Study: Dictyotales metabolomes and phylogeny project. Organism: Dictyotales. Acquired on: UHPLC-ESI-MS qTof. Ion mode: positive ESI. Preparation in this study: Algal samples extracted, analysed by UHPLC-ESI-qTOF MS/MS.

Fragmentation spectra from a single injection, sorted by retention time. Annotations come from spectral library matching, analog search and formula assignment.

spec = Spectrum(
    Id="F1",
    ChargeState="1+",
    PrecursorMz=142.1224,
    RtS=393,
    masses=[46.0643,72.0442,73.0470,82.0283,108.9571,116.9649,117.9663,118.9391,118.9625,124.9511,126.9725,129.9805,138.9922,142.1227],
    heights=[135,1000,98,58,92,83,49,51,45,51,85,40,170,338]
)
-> Fragment formulas: 72.0442 C3H6NO+, 46.0643 C2H8N+. Composition C8H16NO+; not identified further.

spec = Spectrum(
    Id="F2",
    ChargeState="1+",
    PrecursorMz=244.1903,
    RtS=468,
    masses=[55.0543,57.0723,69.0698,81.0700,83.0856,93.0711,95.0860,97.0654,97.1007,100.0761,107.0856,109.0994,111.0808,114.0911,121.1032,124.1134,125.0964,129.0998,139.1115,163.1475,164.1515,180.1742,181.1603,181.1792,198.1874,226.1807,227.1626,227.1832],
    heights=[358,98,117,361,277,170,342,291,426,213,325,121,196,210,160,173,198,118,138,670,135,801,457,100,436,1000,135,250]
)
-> Fragments: 226.1807 C13H24NO2+, 180.1742 C12H22N+, 163.1475 C12H19+, 97.1007 C7H13+. C13H26NO3+; most likely C13H25NO3 as [M+H]+. No structure assigned.
Chance of each structure for C13H25NO3 [M+H]+: 13-amino-13-oxotridecanoic acid, NC(=O)CCCCCCCCCCCC(=O)O (in silico): 0.21 | none of these: 0.79

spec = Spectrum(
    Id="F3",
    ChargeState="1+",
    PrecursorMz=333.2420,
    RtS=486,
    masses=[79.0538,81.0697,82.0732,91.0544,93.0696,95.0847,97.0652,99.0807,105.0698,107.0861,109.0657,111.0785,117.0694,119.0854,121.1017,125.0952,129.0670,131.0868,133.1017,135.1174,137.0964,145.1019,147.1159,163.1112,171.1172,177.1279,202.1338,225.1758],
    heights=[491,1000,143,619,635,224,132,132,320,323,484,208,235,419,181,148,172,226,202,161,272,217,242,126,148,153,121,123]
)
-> Main product ions: 93.0696 C7H9+, 91.0544 C7H7+, 81.0697 C6H9+, 79.0538 C6H7+. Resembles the [M+H]+ spectrum of Androsterone (CC12CCC3C(CCC4CC(O)CCC43C)C1CCC2=O, m/z 291.2319); the precursor differs by +C2H2O. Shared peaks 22, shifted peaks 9. Likely C21H32O3, observed as [M+H]+. The scaffold is a hypothesis.

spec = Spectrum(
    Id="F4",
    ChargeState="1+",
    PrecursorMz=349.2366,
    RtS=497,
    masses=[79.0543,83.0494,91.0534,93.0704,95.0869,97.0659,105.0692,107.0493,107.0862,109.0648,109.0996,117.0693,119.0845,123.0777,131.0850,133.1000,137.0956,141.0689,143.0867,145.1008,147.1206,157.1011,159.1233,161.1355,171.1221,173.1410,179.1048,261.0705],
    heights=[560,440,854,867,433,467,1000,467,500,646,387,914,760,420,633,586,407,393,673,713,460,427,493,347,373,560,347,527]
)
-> Composition C21H33O4+; not identified further.

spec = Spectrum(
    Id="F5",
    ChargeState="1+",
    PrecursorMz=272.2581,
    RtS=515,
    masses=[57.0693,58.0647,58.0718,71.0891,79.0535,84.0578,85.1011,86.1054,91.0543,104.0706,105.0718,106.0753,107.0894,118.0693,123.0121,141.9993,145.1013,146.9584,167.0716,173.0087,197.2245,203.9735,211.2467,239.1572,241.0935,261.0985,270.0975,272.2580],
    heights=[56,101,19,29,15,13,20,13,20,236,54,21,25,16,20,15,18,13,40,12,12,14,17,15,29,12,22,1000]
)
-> C16H34NO2+; most likely C16H33NO2 as [M+H]+. No structure assigned. Class: Carboxylic acids and derivatives.
Chance of each structure: 2-(Dodecyldimethylammonio)acetate, CCCCCCCCCCCC[N+](C)(C)CC(=O)[O-] as [M+H]+: 0.32 | Dodecyl methacrylate, C=C(C)C(=O)OCCCCCCCCCCCC as [M+NH4]+: 0.06 | none of these: 0.62

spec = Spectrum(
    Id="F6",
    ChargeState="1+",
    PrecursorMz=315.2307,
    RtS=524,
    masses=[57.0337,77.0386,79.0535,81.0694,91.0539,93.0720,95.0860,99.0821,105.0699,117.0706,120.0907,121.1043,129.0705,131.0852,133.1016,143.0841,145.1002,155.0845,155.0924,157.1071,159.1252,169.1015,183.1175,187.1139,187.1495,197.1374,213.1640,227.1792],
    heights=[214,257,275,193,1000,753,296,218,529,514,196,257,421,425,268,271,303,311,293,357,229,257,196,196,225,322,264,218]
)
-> Fragment formulas: 105.0699 C8H9+, 91.0539 C7H7+. Composition C21H31O2+; not identified further.

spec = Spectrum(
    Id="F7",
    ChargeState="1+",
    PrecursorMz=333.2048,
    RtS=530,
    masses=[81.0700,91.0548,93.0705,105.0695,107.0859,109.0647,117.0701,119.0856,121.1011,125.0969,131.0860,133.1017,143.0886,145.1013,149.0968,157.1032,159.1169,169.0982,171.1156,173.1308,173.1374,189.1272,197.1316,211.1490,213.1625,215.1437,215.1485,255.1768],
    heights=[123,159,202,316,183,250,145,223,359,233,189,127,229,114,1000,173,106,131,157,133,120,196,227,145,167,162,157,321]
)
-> Assigned ions: 197.1316 C15H17+, 149.0968 C10H13O+, 125.0969 C8H13O+, 121.1011 C9H13+, 109.0647 C7H9O+, 105.0695 C8H9+. Composition C20H29O4+; not identified further.

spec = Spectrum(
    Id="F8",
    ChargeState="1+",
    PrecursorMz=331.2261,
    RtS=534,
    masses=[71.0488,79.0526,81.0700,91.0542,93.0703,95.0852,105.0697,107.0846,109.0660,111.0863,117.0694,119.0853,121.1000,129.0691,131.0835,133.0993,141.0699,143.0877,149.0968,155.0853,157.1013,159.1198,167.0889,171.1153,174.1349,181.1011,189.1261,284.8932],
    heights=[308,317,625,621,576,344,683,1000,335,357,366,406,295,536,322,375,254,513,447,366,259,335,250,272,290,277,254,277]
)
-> Composition C21H31O3+; not identified further.

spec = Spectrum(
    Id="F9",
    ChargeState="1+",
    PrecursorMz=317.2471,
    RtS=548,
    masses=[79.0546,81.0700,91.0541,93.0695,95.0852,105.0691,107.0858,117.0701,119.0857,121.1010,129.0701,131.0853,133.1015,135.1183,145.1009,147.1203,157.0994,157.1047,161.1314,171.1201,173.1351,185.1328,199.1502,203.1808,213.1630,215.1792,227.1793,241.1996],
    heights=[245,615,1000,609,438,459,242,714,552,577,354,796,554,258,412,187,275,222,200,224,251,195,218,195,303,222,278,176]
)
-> Composition C21H33O2+; not identified further. Possibly formed in the source.

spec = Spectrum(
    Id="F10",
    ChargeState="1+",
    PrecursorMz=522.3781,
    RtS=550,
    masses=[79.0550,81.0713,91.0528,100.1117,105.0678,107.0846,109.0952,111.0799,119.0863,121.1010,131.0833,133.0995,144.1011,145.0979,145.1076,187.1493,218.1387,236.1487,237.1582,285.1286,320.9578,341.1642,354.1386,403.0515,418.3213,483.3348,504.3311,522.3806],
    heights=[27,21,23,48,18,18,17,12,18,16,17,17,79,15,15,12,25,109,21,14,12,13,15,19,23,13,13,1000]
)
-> Fragments are those of a lyso-DGTS or lyso-DGTA betaine lipid. Mass fits LDGTS 20:4, C30H51NO6, as [M+H]+.

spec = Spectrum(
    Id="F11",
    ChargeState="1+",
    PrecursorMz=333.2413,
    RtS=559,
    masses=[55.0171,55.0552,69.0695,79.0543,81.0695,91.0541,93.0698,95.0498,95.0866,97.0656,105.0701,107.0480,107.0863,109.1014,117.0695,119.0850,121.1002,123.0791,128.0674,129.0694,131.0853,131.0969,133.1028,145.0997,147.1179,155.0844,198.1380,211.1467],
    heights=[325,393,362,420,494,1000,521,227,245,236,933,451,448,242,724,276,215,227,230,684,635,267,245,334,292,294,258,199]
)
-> Composition C21H33O3+; not identified further.

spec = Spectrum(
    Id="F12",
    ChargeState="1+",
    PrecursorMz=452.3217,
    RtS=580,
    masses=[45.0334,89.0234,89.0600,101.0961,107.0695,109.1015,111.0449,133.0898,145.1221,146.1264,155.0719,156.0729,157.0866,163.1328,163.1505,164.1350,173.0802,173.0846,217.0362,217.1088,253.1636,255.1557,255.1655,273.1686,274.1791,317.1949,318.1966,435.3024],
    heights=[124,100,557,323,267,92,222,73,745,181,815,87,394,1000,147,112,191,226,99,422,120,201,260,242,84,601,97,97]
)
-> Fragment formulas: 163.1328 C8H19O3+, 145.1221 C8H17O2+, 89.0600 C4H9O2+. Composition C22H46NO8+; not identified further.

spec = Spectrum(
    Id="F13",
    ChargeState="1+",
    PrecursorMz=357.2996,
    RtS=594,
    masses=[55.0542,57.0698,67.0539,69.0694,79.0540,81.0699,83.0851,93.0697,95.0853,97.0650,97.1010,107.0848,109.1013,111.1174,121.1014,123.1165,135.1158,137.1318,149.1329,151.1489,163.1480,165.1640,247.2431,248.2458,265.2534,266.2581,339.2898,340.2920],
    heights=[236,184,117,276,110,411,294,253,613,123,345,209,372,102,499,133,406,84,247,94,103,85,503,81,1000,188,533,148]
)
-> MG 18:1, C21H40O4, [M+H]+ (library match).

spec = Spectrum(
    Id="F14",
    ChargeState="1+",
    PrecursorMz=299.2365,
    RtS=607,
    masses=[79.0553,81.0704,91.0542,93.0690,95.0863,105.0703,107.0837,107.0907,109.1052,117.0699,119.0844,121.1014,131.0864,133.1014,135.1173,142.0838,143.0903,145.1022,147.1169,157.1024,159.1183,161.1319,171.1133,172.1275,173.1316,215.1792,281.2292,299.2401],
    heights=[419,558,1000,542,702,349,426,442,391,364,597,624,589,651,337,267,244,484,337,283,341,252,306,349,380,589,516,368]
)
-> Peaks explained: 215.1792 C16H23+, 133.1014 C10H13+, 131.0864 C10H11+, 121.1014 C9H13+, 95.0863 C7H11+, 91.0542 C7H7+. Composition C21H31O+; not identified further.

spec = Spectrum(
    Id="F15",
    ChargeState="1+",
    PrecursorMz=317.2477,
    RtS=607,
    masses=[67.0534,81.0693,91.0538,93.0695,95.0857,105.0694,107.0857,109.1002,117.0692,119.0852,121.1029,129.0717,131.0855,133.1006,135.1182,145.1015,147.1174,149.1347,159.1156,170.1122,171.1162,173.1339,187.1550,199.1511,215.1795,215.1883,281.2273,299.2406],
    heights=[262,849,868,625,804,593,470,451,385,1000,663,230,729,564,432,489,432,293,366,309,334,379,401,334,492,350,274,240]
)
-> Composition C21H33O2+; not identified further.

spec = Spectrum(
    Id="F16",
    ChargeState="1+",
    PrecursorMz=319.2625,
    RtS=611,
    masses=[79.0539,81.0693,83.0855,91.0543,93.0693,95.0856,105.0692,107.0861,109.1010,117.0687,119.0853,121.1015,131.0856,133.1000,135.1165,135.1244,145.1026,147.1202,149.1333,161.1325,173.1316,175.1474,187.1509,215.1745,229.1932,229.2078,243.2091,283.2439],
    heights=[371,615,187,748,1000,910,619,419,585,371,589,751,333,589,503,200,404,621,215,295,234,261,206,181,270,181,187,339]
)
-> Composition C21H35O2+; not identified further.

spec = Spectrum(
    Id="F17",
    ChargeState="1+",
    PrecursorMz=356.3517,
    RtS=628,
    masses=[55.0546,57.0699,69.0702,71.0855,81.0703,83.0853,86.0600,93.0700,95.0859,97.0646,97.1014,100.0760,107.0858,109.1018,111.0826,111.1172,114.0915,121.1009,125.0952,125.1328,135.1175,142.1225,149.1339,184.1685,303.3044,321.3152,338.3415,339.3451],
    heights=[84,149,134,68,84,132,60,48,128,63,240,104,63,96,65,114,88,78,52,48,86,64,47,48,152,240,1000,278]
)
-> Main product ions: 338.3415 C22H44NO+, 321.3152 C22H41O+, 303.3044 C22H39+, 97.1014 C7H13+, 69.0702 C5H9+, 57.0699 C4H9+. Composition C22H46NO2+; not identified further.

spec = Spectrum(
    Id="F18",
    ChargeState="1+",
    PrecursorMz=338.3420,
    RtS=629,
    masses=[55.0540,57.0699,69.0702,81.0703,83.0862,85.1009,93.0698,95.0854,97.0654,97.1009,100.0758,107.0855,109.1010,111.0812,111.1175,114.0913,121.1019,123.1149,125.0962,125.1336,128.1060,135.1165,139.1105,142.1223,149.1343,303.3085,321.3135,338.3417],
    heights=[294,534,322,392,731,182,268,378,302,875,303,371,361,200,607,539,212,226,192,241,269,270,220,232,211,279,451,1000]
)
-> Composition C22H44NO+; not identified further.

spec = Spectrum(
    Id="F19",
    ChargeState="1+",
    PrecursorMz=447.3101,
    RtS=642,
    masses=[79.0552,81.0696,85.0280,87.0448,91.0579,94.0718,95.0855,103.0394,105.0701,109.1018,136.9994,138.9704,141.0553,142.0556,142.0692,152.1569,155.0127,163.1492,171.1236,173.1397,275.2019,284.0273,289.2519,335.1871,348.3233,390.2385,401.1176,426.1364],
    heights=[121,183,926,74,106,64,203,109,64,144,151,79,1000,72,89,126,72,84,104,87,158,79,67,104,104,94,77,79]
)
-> Fragments: 275.2019 C18H27O2+, 141.0553 C7H9O3+, 109.1018 C8H13+, 95.0855 C7H11+, 85.0280 C4H5O2+, 81.0696 C6H9+. Composition C27H43O5+; not identified further.

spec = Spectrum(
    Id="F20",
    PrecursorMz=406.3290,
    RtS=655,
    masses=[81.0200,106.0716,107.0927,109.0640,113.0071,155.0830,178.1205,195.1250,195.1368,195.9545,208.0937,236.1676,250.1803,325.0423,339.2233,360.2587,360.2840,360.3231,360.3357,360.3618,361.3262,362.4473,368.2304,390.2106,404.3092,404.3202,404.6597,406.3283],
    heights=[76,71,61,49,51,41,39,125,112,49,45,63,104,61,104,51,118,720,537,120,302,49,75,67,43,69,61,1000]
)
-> Unassigned.

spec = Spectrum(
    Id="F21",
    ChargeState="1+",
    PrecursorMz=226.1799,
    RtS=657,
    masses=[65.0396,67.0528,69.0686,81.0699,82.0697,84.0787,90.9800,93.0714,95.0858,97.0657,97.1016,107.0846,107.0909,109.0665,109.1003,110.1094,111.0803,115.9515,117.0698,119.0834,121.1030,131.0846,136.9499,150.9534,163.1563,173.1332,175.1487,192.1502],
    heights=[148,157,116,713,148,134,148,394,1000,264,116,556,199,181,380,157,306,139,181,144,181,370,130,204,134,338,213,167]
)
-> Composition C13H24NO2+; not identified further.

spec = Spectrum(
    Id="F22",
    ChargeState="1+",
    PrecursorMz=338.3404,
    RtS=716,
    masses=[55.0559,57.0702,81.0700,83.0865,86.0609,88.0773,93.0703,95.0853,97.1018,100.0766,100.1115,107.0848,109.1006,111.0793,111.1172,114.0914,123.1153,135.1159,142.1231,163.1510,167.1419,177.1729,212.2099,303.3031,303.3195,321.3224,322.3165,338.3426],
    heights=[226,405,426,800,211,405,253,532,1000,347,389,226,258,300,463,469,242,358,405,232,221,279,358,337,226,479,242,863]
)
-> Assigned ions: 114.0914 C6H12NO+, 97.1018 C7H13+, 95.0853 C7H11+. Composition C22H44NO+; not identified further.
